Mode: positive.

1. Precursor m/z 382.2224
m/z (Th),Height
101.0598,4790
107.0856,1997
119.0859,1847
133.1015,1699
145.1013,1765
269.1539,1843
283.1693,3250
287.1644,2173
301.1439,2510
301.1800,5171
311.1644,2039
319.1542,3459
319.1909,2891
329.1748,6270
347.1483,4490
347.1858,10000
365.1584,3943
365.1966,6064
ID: C20H32NO6+; most likely C20H28O6 as [M+NH4]+. No structure assigned. Estimated probability 0.97. tR 7.1 min.
Fragment ions: 101.0598: C5H9O2+; 107.0856: C8H11+; 119.0859: C9H11+; 269.1539: C18H21O2+; 283.1693: C19H23O2+; 287.1644: C18H23O3+; 301.1439: C18H21O4+; 301.1800: C19H25O3+; 311.1644: C20H23O3+; 319.1542: C18H23O5+; 319.1909: C19H27O4+; 329.1748: C20H25O4+; 347.1858: C20H27O5+; 365.1966: C20H29O6+

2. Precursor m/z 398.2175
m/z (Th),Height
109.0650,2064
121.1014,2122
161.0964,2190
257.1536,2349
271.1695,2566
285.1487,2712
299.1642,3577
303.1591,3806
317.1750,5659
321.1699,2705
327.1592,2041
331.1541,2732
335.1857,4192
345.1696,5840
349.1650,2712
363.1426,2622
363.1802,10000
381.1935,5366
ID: C20H32NO7+; most likely C20H28O7 as [M+NH4]+. No structure assigned. Estimated probability 0.98. tR 7.1 min.
Fragment ions: 109.0650: C7H9O+; 161.0964: C11H13O+; 257.1536: C17H21O2+; 271.1695: C18H23O2+; 285.1487: C18H21O3+; 299.1642: C19H23O3+; 303.1591: C18H23O4+; 317.1750: C19H25O4+; 321.1699: C18H25O5+; 327.1592: C20H23O4+; 331.1541: C19H23O5+; 335.1857: C19H27O5+; 345.1696: C20H25O5+; 349.1650: C19H25O6+; 363.1802: C20H27O6+

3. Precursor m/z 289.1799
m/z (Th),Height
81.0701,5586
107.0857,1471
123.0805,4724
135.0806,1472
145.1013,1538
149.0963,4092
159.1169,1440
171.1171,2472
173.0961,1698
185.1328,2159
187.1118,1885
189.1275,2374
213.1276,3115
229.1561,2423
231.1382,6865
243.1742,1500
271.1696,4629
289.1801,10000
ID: Ion formula C18H25O3+; adduct and structure open. Estimated probability 1.00. tR 7.1 min.
Fragment ions: 81.0701: C6H9+; 107.0857: C8H11+; 123.0805: C8H11O+; 149.0963: C10H13O+; 159.1169: C12H15+; 171.1171: C13H15+; 173.0961: C12H13O+; 185.1328: C14H17+; 187.1118: C13H15O+; 189.1275: C13H17O+; 213.1276: C15H17O+; 231.1382: C15H19O2+; 243.1742: C17H23O+; 271.1696: C18H23O2+; 289.1801: C18H25O3+ precursor

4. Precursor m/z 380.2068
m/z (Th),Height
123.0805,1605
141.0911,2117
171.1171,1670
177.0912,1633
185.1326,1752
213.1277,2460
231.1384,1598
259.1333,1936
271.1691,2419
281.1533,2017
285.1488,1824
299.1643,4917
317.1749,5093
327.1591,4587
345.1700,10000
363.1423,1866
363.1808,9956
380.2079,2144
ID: C20H30NO6+; most likely C20H26O6 as [M+NH4]+. No structure assigned. Estimated probability 0.97. tR 7.1 min.
Fragment ions: 123.0805: C8H11O+; 141.0911: C8H13O2+; 171.1171: C13H15+; 177.0912: C11H13O2+; 185.1326: C14H17+; 213.1277: C15H17O+; 231.1384: C15H19O2+; 259.1333: C16H19O3+; 271.1691: C18H23O2+; 281.1533: C19H21O2+; 285.1488: C18H21O3+; 299.1643: C19H23O3+; 317.1749: C19H25O4+; 327.1591: C20H23O4+; 345.1700: C20H25O5+; 363.1808: C20H27O6+; 380.2079: C20H30NO6+ precursor

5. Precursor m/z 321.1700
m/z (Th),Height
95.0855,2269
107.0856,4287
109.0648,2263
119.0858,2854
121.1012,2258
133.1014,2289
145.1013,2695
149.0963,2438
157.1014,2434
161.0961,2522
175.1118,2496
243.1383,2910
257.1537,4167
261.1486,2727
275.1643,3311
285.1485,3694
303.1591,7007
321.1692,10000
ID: Ion formula C18H25O5+; adduct and structure open. Estimated probability 0.97. tR 7.1 min.
Fragment ions: 95.0855: C7H11+; 107.0856: C8H11+; 109.0648: C7H9O+; 119.0858: C9H11+; 149.0963: C10H13O+; 157.1014: C12H13+; 161.0961: C11H13O+; 175.1118: C12H15O+; 243.1383: C16H19O2+; 257.1537: C17H21O2+; 261.1486: C16H21O3+; 275.1643: C17H23O3+; 285.1485: C18H21O3+; 303.1591: C18H23O4+; 321.1692: C18H25O5+ precursor

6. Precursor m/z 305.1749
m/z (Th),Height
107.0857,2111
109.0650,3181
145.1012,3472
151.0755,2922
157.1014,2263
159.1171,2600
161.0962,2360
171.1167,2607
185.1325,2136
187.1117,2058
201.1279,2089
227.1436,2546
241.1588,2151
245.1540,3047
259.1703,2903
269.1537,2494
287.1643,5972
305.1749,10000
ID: Ion formula C18H25O4+; adduct and structure open. Estimated probability 1.00. tR 7.1 min.
Fragment ions: 107.0857: C8H11+; 109.0650: C7H9O+; 151.0755: C9H11O2+; 157.1014: C12H13+; 159.1171: C12H15+; 161.0962: C11H13O+; 171.1167: C13H15+; 185.1325: C14H17+; 187.1117: C13H15O+; 201.1279: C14H17O+; 227.1436: C16H19O+; 241.1588: C17H21O+; 245.1540: C16H21O2+; 259.1703: C17H23O2+; 269.1537: C18H21O2+; 287.1643: C18H23O3+; 305.1749: C18H25O4+ precursor

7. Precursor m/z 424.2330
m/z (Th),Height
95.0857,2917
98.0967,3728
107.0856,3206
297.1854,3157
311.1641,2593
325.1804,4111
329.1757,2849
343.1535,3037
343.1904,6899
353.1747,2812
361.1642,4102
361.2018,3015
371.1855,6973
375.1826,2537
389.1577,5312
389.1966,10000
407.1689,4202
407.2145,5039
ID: Ion formula C22H34NO7+; adduct and structure open. Estimated probability 1.00. tR 7.1 min.
Fragment ions: 95.0857: C7H11+; 107.0856: C8H11+; 297.1854: C20H25O2+; 311.1641: C20H23O3+; 325.1804: C21H25O3+; 329.1757: C20H25O4+; 343.1535: C20H23O5+; 343.1904: C21H27O4+; 353.1747: C22H25O4+; 361.1642: C20H25O6+; 361.2018: C21H29O5+; 371.1855: C22H27O5+; 389.1966: C22H29O6+

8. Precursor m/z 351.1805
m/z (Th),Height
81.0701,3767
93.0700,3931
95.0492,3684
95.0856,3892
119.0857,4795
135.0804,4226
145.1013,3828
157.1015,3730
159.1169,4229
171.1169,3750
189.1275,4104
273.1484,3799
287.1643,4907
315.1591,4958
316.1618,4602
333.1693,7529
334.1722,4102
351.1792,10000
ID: Ion formula C19H27O6+; adduct and structure open. Estimated probability 1.00. tR 7.1 min.
Fragment ions: 81.0701: C6H9+; 93.0700: C7H9+; 95.0492: C6H7O+; 95.0856: C7H11+; 119.0857: C9H11+; 157.1015: C12H13+; 159.1169: C12H15+; 171.1169: C13H15+; 189.1275: C13H17O+; 273.1484: C17H21O3+; 287.1643: C18H23O3+; 315.1591: C19H23O4+; 333.1693: C19H25O5+; 351.1792: C19H27O6+ precursor

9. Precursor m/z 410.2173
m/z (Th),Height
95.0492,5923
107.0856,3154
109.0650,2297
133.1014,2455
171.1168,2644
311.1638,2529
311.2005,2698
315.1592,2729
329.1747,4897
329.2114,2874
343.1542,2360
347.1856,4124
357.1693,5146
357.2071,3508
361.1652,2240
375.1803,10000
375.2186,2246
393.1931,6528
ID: C21H32NO7+; most likely C21H28O7 as [M+NH4]+. No structure assigned. Estimated probability 0.98. tR 7.2 min.
Fragment ions: 95.0492: C6H7O+; 107.0856: C8H11+; 109.0650: C7H9O+; 171.1168: C13H15+; 311.1638: C20H23O3+; 315.1592: C19H23O4+; 329.1747: C20H25O4+; 343.1542: C20H23O5+; 347.1856: C20H27O5+; 357.1693: C21H25O5+; 361.1652: C20H25O6+; 375.1803: C21H27O6+

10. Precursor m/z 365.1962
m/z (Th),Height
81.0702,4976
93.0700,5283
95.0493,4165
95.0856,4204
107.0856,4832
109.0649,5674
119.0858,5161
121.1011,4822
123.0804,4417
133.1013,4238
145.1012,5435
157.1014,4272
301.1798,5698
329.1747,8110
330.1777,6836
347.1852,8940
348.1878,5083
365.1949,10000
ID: Ion formula C20H29O6+; adduct and structure open. Estimated probability 1.00. tR 7.2 min.
Fragment ions: 81.0702: C6H9+; 93.0700: C7H9+; 95.0493: C6H7O+; 95.0856: C7H11+; 107.0856: C8H11+; 109.0649: C7H9O+; 119.0858: C9H11+; 123.0804: C8H11O+; 157.1014: C12H13+; 301.1798: C19H25O3+; 329.1747: C20H25O4+; 347.1852: C20H27O5+; 365.1949: C20H29O6+ precursor

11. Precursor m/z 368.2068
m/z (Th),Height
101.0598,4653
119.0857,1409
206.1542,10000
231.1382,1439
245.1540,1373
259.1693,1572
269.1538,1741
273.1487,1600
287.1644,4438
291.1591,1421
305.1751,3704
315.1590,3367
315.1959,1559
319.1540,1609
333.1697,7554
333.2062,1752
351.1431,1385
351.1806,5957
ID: Ion formula C19H30NO6+; adduct and structure open. Estimated probability 1.00. tR 7.2 min.
Fragment ions: 101.0598: C5H9O2+; 119.0857: C9H11+; 206.1542: C13H20NO+; 231.1382: C15H19O2+; 245.1540: C16H21O2+; 259.1693: C17H23O2+; 269.1538: C18H21O2+; 273.1487: C17H21O3+; 287.1644: C18H23O3+; 291.1591: C17H23O4+; 305.1751: C18H25O4+; 315.1590: C19H23O4+; 319.1540: C18H23O5+; 333.1697: C19H25O5+; 351.1806: C19H27O6+

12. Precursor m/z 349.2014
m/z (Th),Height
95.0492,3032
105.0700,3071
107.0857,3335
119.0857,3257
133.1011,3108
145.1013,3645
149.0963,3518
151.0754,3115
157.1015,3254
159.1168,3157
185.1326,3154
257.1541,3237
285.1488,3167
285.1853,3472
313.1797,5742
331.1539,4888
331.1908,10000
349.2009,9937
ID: Ion formula C20H29O5+; adduct and structure open. Estimated probability 0.99. tR 7.2 min.
Fragment ions: 95.0492: C6H7O+; 105.0700: C8H9+; 107.0857: C8H11+; 119.0857: C9H11+; 149.0963: C10H13O+; 151.0754: C9H11O2+; 157.1015: C12H13+; 159.1168: C12H15+; 185.1326: C14H17+; 257.1541: C17H21O2+; 285.1488: C18H21O3+; 285.1853: C19H25O2+; 313.1797: C20H25O3+; 331.1908: C20H27O4+; 349.2009: C20H29O5+ precursor

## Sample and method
Source given for the study: Ocean Environmental Samples
MS platform: Q Exactive
Study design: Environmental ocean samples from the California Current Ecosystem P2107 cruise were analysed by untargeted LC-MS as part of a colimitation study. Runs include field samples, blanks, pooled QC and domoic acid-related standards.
This injection: method: Q Exactive
Title: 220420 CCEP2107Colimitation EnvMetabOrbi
Keywords: Ocean
